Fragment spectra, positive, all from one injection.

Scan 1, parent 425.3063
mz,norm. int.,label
167.0703,999,C9H11O3+
425.3055,366,C28H41O3+ precursor
81.0704,309,C6H9+
137.1315,291,
207.1024,267,C12H15O3+
233.1162,259,C14H17O3+
135.1164,256,
149.1328,251,
259.2410,236,C19H31+
95.0852,222,C7H11+
Ion formula C28H41O3+; adduct and structure open. Likely class: Prenol lipids. Estimated probability 1.00. RT 12.2 min.
Possible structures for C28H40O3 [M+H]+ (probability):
- COC1=CC(=O)C(C)=C(CC=C(C)CCC=C(C)CCC=C(C)CCC=C(C)C)C1=O 0.26
- other 0.74

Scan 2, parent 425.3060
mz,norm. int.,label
167.0708,999,C9H11O3+
425.3048,359,C28H41O3+ precursor
81.0707,333,C6H9+
149.1324,306,
207.1029,300,C12H15O3+
135.1165,284,
95.0853,278,C7H11+
233.1175,262,C14H17O3+
259.2411,260,C19H31+
137.1313,227,
Ion formula C28H41O3+; adduct and structure open. Likely class: Prenol lipids. Estimated probability 1.00. RT 12.2 min.
Possible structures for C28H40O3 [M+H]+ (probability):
- COC1=CC(=O)C(C)=C(CC=C(C)CCC=C(C)CCC=C(C)CCC=C(C)C)C1=O 0.26
- other 0.74

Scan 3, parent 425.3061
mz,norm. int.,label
167.0701,999,C9H11O3+
233.1176,324,C14H17O3+
149.1317,321,
81.0713,302,C6H9+
425.3098,300,
137.1334,274,
109.1017,273,C8H13+
95.0856,272,C7H11+
135.1164,267,
207.1014,243,C12H15O3+
Ion formula C28H41O3+; adduct and structure open. Likely class: Prenol lipids. Estimated probability 1.00. RT 12.2 min.
Possible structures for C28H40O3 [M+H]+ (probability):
- COC1=CC(=O)C(C)=C(CC=C(C)CCC=C(C)CCC=C(C)CCC=C(C)C)C1=O 0.26
- other 0.74

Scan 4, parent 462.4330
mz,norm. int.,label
409.3820,999,C30H49+ (loss of 2 H2O + NH3)
191.1798,570,
410.3862,379,
135.1154,357,
427.3881,332,C30H51O+ (loss of H2O + NH3)
149.1316,322,
137.1330,296,
177.1630,292,
95.0863,289,C7H11+
109.1000,260,C8H13+
Ion C30H56NO2+, likely [M+NH4]+ of C30H52O2; structure open. Estimated probability 0.94. RT 12.3 min.

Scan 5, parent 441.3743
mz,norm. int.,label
441.3709,999,C30H49O2+ precursor
423.3602,680,C30H47O+ (loss of H2O)
217.1945,439,C16H25+
439.3553,395,
177.1630,353,
203.1802,241,
149.1323,223,
161.1323,216,C12H17+
191.1778,209,
109.1018,205,C8H13+
Ion formula C30H49O2+; adduct and structure open. Likely class: Prenol lipids. Estimated probability 1.00. RT 12.3 min.

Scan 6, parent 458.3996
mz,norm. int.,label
441.3711,999,C30H49O2+ (loss of NH3)
423.3612,709,C30H47O+ (loss of H2O + NH3)
217.1947,395,C16H25+
439.3556,339,
442.3761,335,
177.1634,268,
421.3453,266,
383.3300,255,C27H43O+ (loss of C3H9NO)
203.1788,254,
157.0494,230,
Ion C30H52NO2+, likely [M+NH4]+ of C30H48O2; structure open. Estimated probability 0.99. RT 12.4 min.

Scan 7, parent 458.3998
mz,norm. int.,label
441.3715,999,C30H49O2+ (loss of NH3)
423.3606,720,C30H47O+ (loss of H2O + NH3)
217.1945,497,C16H25+
421.3453,413,
439.3564,381,
177.1630,369,
442.3753,333,
383.3296,263,C27H43O+ (loss of C3H9NO)
203.1787,261,
440.3613,234,
Ion C30H52NO2+, likely [M+NH4]+ of C30H48O2; structure open. Estimated probability 0.99. RT 12.4 min.

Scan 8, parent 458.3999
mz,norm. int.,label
441.3718,999,C30H49O2+ (loss of NH3)
423.3611,726,C30H47O+ (loss of H2O + NH3)
421.3459,546,
217.1949,526,C16H25+
439.3560,498,
177.1638,404,
203.1793,342,
442.3748,332,
422.3495,261,
440.3602,254,
Ion C30H52NO2+, likely [M+NH4]+ of C30H48O2; structure open. Estimated probability 0.99. RT 12.4 min.

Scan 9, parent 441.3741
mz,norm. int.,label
441.3716,999,C30H49O2+ precursor
423.3610,650,C30H47O+ (loss of H2O)
217.1944,583,C16H25+
177.1634,477,
421.3443,416,
203.1783,380,
149.1324,314,
439.3569,298,
191.1799,224,
422.3486,195,
Ion formula C30H49O2+; adduct and structure open. Likely class: Prenol lipids. Estimated probability 1.00. RT 12.4 min.

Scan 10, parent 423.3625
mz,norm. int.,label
423.3620,999,C30H47O+ precursor
217.1946,952,C16H25+
421.3442,575,
191.1785,541,
189.1641,356,
149.1311,330,
109.0990,287,
203.1423,275,C14H19O+
201.0886,264,
177.1623,256,
Ion formula C30H47O+; adduct and structure open. Estimated probability 0.93. RT 12.4 min.

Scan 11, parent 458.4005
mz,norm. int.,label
441.3710,999,C30H49O2+ (loss of NH3)
423.3604,761,C30H47O+ (loss of H2O + NH3)
421.3459,687,
439.3556,677,
217.1942,583,C16H25+
177.1633,453,
440.3603,389,
422.3499,345,
442.3753,344,
203.1794,341,
Ion C30H52NO2+, likely [M+NH4]+ of C30H48O2; structure open. Estimated probability 0.99. RT 12.4 min.

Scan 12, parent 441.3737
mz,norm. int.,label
441.3719,999,C30H49O2+ precursor
423.3589,476,C30H47O+ (loss of H2O)
217.1953,427,C16H25+
439.3563,385,
421.3457,331,
177.1633,329,
203.1782,294,
149.1322,191,
422.3488,164,
163.1472,157,
Ion formula C30H49O2+; adduct and structure open. Estimated probability 1.00. RT 12.4 min.

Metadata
Sample origin: Euphorbia platyclada
Instrument: Maxis II q-TOF
Preparation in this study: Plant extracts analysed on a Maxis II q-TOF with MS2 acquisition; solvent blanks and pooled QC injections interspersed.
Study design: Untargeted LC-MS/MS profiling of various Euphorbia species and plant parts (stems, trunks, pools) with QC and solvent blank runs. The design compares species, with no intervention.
Run details: material: stem
Dataset: Various plant parts
Keywords: Euphorbia, LC-MS
